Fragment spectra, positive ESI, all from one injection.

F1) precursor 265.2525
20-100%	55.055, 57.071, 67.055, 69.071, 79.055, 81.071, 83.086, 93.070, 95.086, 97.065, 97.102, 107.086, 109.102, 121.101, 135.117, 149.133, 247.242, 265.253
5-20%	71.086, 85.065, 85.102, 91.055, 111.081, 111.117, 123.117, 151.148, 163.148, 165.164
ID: C18H33O+; most likely C18H34O2 as [M+H-H2O]+. No structure assigned. Likely class: Fatty Acyls. Confidence 0.93. CE 27.5.
Annotated peaks: 55.055 C4H7+ | 57.071 C4H9+ | 67.055 C5H7+ | 69.071 C5H9+ | 71.086 C5H11+ | 79.055 C6H7+ | 81.071 C6H9+ | 83.086 C6H11+ | 85.065 C5H9O+ | 85.102 C6H13+ | 91.055 C7H7+ | 93.070 C7H9+ | 95.086 C7H11+ | 97.065 C6H9O+ | 97.102 C7H13+ | 107.086 C8H11+ | 109.102 C8H13+ | 111.081 C7H11O+ | 111.117 C8H15+ | 121.101 C9H13+ | 123.117 C9H15+ | 135.117 C10H15+ | 149.133 C11H17+ | 151.148 C11H19+ | 163.148 C12H19+ | 165.164 C12H21+ | 247.242 C18H31+ | 265.253 precursor

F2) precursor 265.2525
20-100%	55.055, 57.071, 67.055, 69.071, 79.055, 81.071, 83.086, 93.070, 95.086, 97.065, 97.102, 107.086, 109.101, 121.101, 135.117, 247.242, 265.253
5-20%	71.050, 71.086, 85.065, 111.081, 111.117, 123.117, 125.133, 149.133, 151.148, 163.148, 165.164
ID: C18H33O+; most likely C18H34O2 as [M+H-H2O]+. No structure assigned. Likely class: Fatty Acyls. Confidence 0.93. CE 27.5.
Annotated peaks: 55.055 C4H7+ | 57.071 C4H9+ | 67.055 C5H7+ | 69.071 C5H9+ | 71.050 C4H7O+ | 71.086 C5H11+ | 79.055 C6H7+ | 81.071 C6H9+ | 83.086 C6H11+ | 85.065 C5H9O+ | 93.070 C7H9+ | 95.086 C7H11+ | 97.065 C6H9O+ | 97.102 C7H13+ | 107.086 C8H11+ | 109.101 C8H13+ | 111.081 C7H11O+ | 111.117 C8H15+ | 121.101 C9H13+ | 123.117 C9H15+ | 125.133 C9H17+ | 135.117 C10H15+ | 149.133 C11H17+ | 151.148 C11H19+ | 163.148 C12H19+ | 165.164 C12H21+ | 247.242 C18H31+ | 265.253 precursor

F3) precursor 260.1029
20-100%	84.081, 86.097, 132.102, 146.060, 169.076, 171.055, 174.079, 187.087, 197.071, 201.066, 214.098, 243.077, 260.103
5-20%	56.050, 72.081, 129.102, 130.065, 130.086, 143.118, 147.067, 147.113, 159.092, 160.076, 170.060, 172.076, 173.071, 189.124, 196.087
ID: C13H14N3O3+; most likely C13H13N3O3 as [M+H]+. No structure assigned. Likely class: Indoles and derivatives. Confidence 0.98. CE 27.5.
Annotated peaks: 56.050 C3H6N+ | 84.081 C5H10N+ | 130.065 C9H8N+ | 146.060 C9H8NO+ | 159.092 C10H11N2+ | 160.076 C10H10NO+ | 169.076 C11H9N2+ | 170.060 C11H8NO+ | 171.055 C10H7N2O+ | 172.076 C11H10NO+ | 173.071 C10H9N2O+ | 174.079 C10H10N2O+• | 187.087 C11H11N2O+ | 196.087 C12H10N3+ | 197.071 C12H9N2O+ | 201.066 C11H9N2O2+ | 214.098 C12H12N3O+ | 243.077 C13H11N2O3+ | 260.103 precursor

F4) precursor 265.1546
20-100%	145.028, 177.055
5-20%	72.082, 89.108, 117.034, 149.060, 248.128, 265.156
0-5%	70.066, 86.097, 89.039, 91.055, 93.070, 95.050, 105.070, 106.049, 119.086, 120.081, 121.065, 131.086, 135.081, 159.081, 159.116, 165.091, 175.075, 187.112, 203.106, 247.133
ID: Level 3: C14H20N2O3 | [M+H]+ | Feruloylputrescine or isomer | COc1cc(C=CC(=O)NCCCCN)ccc1O. (Phenylpropanoids and polyketides > Cinnamic acids and derivatives). CE 27.5.
Annotated peaks: 72.082 C4H10N+ | 89.039 C7H5+ | 89.108 C4H13N2+ | 91.055 C7H7+ | 117.034 C8H5O+ | 145.028 C9H5O2+ | 149.060 C9H9O2+ | 177.055 C10H9O3+ | 248.128 C14H18NO3+ | 265.156 precursor

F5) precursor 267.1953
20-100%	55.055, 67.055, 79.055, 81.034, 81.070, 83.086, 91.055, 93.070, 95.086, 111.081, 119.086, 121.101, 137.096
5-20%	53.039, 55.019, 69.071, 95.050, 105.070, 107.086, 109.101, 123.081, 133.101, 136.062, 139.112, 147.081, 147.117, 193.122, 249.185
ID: The ion is C16H27O3+. Confidence 0.99. CE 27.5.
Annotated peaks: 53.039 C4H5+ | 55.019 C3H3O+ | 55.055 C4H7+ | 67.055 C5H7+ | 69.071 C5H9+ | 79.055 C6H7+ | 81.034 C5H5O+ | 81.070 C6H9+ | 83.086 C6H11+ | 91.055 C7H7+ | 93.070 C7H9+ | 95.050 C6H7O+ | 95.086 C7H11+ | 105.070 C8H9+ | 107.086 C8H11+ | 109.101 C8H13+ | 111.081 C7H11O+ | 119.086 C9H11+ | 121.101 C9H13+ | 123.081 C8H11O+ | 133.101 C10H13+ | 137.096 C9H13O+ | 139.112 C9H15O+ | 147.117 C11H15+ | 193.122 C12H17O2+ | 249.185 C16H25O2+

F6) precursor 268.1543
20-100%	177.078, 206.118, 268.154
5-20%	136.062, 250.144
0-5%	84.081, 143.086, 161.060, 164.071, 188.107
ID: Ion formula probably C14H22NO4+. Confidence 0.67. CE 27.5.
Annotated peaks: 177.078 C10H11NO2+• | 206.118 C12H16NO2+ | 250.144 C14H20NO3+ | 268.154 precursor

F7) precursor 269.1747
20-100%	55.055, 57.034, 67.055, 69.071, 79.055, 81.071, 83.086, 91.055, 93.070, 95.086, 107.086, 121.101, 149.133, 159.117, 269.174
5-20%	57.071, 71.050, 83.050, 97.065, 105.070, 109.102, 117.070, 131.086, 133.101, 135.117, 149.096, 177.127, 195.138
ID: The ion is C15H25O4+. Confidence 1.00. CE 27.5.
Annotated peaks: 55.055 C4H7+ | 57.034 C3H5O+ | 57.071 C4H9+ | 67.055 C5H7+ | 69.071 C5H9+ | 71.050 C4H7O+ | 79.055 C6H7+ | 81.071 C6H9+ | 83.050 C5H7O+ | 83.086 C6H11+ | 91.055 C7H7+ | 93.070 C7H9+ | 95.086 C7H11+ | 97.065 C6H9O+ | 105.070 C8H9+ | 107.086 C8H11+ | 109.102 C8H13+ | 117.070 C9H9+ | 121.101 C9H13+ | 131.086 C10H11+ | 133.101 C10H13+ | 135.117 C10H15+ | 149.096 C10H13O+ | 149.133 C11H17+ | 159.117 C12H15+ | 177.127 C12H17O+ | 195.138 C12H19O2+ | 269.174 precursor

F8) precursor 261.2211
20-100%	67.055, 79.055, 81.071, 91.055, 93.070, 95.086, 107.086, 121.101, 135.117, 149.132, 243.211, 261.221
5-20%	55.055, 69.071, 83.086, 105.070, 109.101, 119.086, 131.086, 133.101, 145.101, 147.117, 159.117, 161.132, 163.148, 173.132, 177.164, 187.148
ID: The ion is C18H29O+. Confidence 1.00. CE 27.5.
Annotated peaks: 55.055 C4H7+ | 67.055 C5H7+ | 69.071 C5H9+ | 79.055 C6H7+ | 81.071 C6H9+ | 83.086 C6H11+ | 91.055 C7H7+ | 93.070 C7H9+ | 95.086 C7H11+ | 105.070 C8H9+ | 107.086 C8H11+ | 109.101 C8H13+ | 119.086 C9H11+ | 121.101 C9H13+ | 131.086 C10H11+ | 133.101 C10H13+ | 135.117 C10H15+ | 145.101 C11H13+ | 147.117 C11H15+ | 149.132 C11H17+ | 159.117 C12H15+ | 161.132 C12H17+ | 163.148 C12H19+ | 173.132 C13H17+ | 177.164 C13H21+ | 187.148 C14H19+ | 243.211 C18H27+ | 261.221 precursor

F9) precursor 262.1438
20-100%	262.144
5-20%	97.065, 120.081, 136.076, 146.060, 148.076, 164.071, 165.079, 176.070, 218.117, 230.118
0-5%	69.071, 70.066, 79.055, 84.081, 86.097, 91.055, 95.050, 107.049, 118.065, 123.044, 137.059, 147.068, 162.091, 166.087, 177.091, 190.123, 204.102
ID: The ion is C15H20NO3+. Confidence 0.99. CE 27.5.
Annotated peaks: 69.071 C5H9+ | 70.066 C4H8N+ | 79.055 C6H7+ | 84.081 C5H10N+ | 86.097 C5H12N+ | 91.055 C7H7+ | 95.050 C6H7O+ | 97.065 C6H9O+ | 107.049 C7H7O+ | 118.065 C8H8N+ | 120.081 C8H10N+ | 123.044 C7H7O2+ | 136.076 C8H10NO+ | 137.059 C8H9O2+ | 146.060 C9H8NO+ | 147.068 C9H9NO+• | 148.076 C9H10NO+ | 162.091 C10H12NO+ | 164.071 C9H10NO2+ | 165.079 C9H11NO2+• | 166.087 C9H12NO2+ | 176.070 C10H10NO2+ | 177.091 C11H13O2+ | 190.123 C12H16NO+ | 204.102 C12H14NO2+ | 218.117 C13H16NO2+ | 230.118 C14H16NO2+ | 262.144 precursor

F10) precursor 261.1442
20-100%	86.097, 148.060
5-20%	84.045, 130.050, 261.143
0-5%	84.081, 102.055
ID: Putatively Leu-Glu (C11H20N2O5, [M+H]+): CC(C)CC(N)C(=O)NC(CCC(=O)O)C(=O)O Could also be Isoleucylglutamate (CCC(C)C(N)C(=O)NC(CCC(=O)O)C(=O)O). Compound class: Carboxylic acids and derivatives. CE 27.5.
Annotated peaks: 84.045 C4H6NO+ | 84.081 C5H10N+ | 86.097 C5H12N+ | 102.055 C4H8NO2+ | 130.050 C5H8NO3+ | 148.060 C5H10NO4+ | 261.143 precursor

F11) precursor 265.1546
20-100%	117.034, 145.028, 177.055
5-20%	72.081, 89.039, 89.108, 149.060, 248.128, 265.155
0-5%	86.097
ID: [M+H]+, C14H20N2O3, COc1cc(C=CC(=O)NCCCCN)ccc1O, Feruloylputrescine [level 2] Isomers are not excluded. Belongs to Phenylpropanoids and polyketides / Cinnamic acids and derivatives. CE 27.5.
Annotated peaks: 72.081 C4H10N+ (piece *CCCCN) | 89.039 C7H5+ | 89.108 C4H13N2+ (piece *NCCCCN) | 117.034 C8H5O+ | 145.028 C9H5O2+ | 149.060 C9H9O2+ (piece *C=Cc1ccc(O)c(OC)c1) | 177.055 C10H9O3+ feruloyl acylium | 248.128 C14H18NO3+ | 265.155 precursor

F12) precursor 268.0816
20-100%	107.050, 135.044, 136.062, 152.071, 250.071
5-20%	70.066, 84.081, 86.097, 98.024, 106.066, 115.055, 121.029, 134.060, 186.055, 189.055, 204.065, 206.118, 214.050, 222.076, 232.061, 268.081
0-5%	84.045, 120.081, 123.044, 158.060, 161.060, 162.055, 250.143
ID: C12H14NO6+; most likely C12H13NO6 as [M+H]+. No structure assigned. Confidence 0.87. CE 27.5.
Annotated peaks: 70.066 C4H8N+ | 84.045 C4H6NO+ | 84.081 C5H10N+ | 98.024 C4H4NO2+ | 106.066 C7H8N+ | 107.050 C7H7O+ | 115.055 C9H7+ | 120.081 C8H10N+ | 121.029 C7H5O2+ | 123.044 C7H7O2+ | 134.060 C8H8NO+ | 135.044 C8H7O2+ | 152.071 C8H10NO2+ | 158.060 C10H8NO+ | 161.060 C10H9O2+ | 162.055 C9H8NO2+ | 186.055 C11H8NO2+ | 189.055 C11H9O3+ | 204.065 C11H10NO3+ | 214.050 C12H8NO3+ | 222.076 C11H12NO4+ | 232.061 C12H10NO4+ | 250.071 C12H12NO5+ | 268.081 precursor
Ranked candidates for C12H13NO6 [M+H]+: 0.20 O=C(O)C=CC(=O)NCC(O)c1ccc(O)c(O)c1 (in silico) | 0.80 something else

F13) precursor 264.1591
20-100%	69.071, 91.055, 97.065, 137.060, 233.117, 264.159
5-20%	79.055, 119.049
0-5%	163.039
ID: The ion is C15H22NO3+. Confidence 1.00. CE 27.5.
Annotated peaks: 69.071 C5H9+ | 79.055 C6H7+ | 91.055 C7H7+ | 97.065 C6H9O+ | 119.049 C8H7O+ | 137.060 C8H9O2+ | 233.117 C14H17O3+ | 264.159 precursor

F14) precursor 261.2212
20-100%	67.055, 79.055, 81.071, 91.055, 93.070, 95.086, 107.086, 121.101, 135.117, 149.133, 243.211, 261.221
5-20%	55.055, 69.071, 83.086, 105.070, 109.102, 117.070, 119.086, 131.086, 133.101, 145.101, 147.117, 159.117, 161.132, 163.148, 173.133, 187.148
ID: The ion is C18H29O+. Confidence 1.00. CE 27.5.
Annotated peaks: 55.055 C4H7+ | 67.055 C5H7+ | 69.071 C5H9+ | 79.055 C6H7+ | 81.071 C6H9+ | 83.086 C6H11+ | 91.055 C7H7+ | 93.070 C7H9+ | 95.086 C7H11+ | 105.070 C8H9+ | 107.086 C8H11+ | 109.102 C8H13+ | 117.070 C9H9+ | 119.086 C9H11+ | 121.101 C9H13+ | 131.086 C10H11+ | 133.101 C10H13+ | 135.117 C10H15+ | 145.101 C11H13+ | 147.117 C11H15+ | 149.133 C11H17+ | 159.117 C12H15+ | 161.132 C12H17+ | 163.148 C12H19+ | 173.133 C13H17+ | 187.148 C14H19+ | 243.211 C18H27+ | 261.221 precursor

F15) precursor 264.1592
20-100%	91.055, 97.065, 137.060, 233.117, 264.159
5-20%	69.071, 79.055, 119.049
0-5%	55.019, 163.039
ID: The ion is C15H22NO3+. Confidence 1.00. CE 27.5.
Annotated peaks: 69.071 C5H9+ | 79.055 C6H7+ | 91.055 C7H7+ | 97.065 C6H9O+ | 119.049 C8H7O+ | 137.060 C8H9O2+ | 233.117 C14H17O3+ | 264.159 precursor

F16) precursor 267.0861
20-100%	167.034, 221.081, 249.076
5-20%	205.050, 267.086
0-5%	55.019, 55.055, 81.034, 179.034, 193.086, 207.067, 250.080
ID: C13H15O6+; most likely C13H14O6 as [M+H]+. No structure assigned. Confidence 0.96. CE 27.5.
Annotated peaks: 55.055 C4H7+ | 167.034 C8H7O4+ | 205.050 C11H9O4+ | 221.081 C12H13O4+ | 249.076 C13H13O5+ | 267.086 precursor

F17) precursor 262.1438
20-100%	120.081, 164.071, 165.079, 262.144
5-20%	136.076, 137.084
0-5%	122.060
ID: C15H20NO3+; most likely C15H19NO3 as [M+H]+. No structure assigned. Confidence 0.71. CE 27.5.
Annotated peaks: 120.081 C8H10N+ | 136.076 C8H10NO+ | 164.071 C9H10NO2+ | 165.079 C9H11NO2+• | 262.144 precursor

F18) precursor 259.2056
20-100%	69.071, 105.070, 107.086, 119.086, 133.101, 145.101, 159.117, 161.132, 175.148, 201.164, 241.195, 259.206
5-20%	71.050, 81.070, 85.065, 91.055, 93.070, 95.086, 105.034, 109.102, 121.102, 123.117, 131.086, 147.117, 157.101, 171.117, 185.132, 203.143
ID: The ion is C18H27O+. Likely class: Prenol lipids. Confidence 1.00. CE 27.5.
Annotated peaks: 69.071 C5H9+ | 71.050 C4H7O+ | 81.070 C6H9+ | 85.065 C5H9O+ | 91.055 C7H7+ | 93.070 C7H9+ | 95.086 C7H11+ | 105.034 C7H5O+ | 105.070 C8H9+ | 107.086 C8H11+ | 109.102 C8H13+ | 119.086 C9H11+ | 121.102 C9H13+ | 123.117 C9H15+ | 131.086 C10H11+ | 133.101 C10H13+ | 145.101 C11H13+ | 147.117 C11H15+ | 157.101 C12H13+ | 159.117 C12H15+ | 161.132 C12H17+ | 171.117 C13H15+ | 175.148 C13H19+ | 185.132 C14H17+ | 201.164 C15H21+ | 203.143 C14H19O+ | 241.195 C18H25+ | 259.206 precursor

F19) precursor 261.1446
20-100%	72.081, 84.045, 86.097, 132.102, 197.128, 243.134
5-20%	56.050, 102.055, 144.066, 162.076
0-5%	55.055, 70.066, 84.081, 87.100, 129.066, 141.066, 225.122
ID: C11H21N2O5+; most likely C11H20N2O5 as [M+H]+. No structure assigned. Likely class: Carboxylic acids and derivatives. Confidence 0.97. CE 27.5.
Annotated peaks: 56.050 C3H6N+ | 72.081 C4H10N+ | 84.045 C4H6NO+ | 84.081 C5H10N+ | 86.097 C5H12N+ | 102.055 C4H8NO2+ | 132.102 C6H14NO2+ | 144.066 C6H10NO3+ | 162.076 C6H12NO4+ | 197.128 C10H17N2O2+ | 243.134 C11H19N2O4+
Ranked candidates for C11H20N2O5 [M+H]+: 0.43 glutamylisoleucine, CCC(C)C(NC(=O)C(N)CCC(=O)O)C(=O)O | 0.03 Glu-Leu, CC(C)CC(NC(=O)C(N)CCC(=O)O)C(=O)O | 0.03 gamma-Glu-Ile, CCC(C)C(NC(=O)CCC(N)C(=O)O)C(=O)O | 0.51 something else

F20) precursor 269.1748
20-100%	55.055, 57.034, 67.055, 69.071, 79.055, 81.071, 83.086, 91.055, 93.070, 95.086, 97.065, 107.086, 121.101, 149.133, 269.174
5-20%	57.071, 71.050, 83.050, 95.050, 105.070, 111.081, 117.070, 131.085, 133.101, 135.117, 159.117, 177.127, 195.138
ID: The ion is C15H25O4+. Confidence 1.00. CE 27.5.
Annotated peaks: 55.055 C4H7+ | 57.034 C3H5O+ | 57.071 C4H9+ | 67.055 C5H7+ | 69.071 C5H9+ | 71.050 C4H7O+ | 79.055 C6H7+ | 81.071 C6H9+ | 83.050 C5H7O+ | 83.086 C6H11+ | 91.055 C7H7+ | 93.070 C7H9+ | 95.050 C6H7O+ | 95.086 C7H11+ | 97.065 C6H9O+ | 105.070 C8H9+ | 107.086 C8H11+ | 111.081 C7H11O+ | 117.070 C9H9+ | 121.101 C9H13+ | 131.085 C10H11+ | 133.101 C10H13+ | 135.117 C10H15+ | 149.133 C11H17+ | 159.117 C12H15+ | 177.127 C12H17O+ | 195.138 C12H19O2+ | 269.174 precursor

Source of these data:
Source given for the study: Portulaca oleracea
Instrument: Q Exactive
Study: Reference metabolome of Portulaca oleracea, several tissues, redundant spectra removed
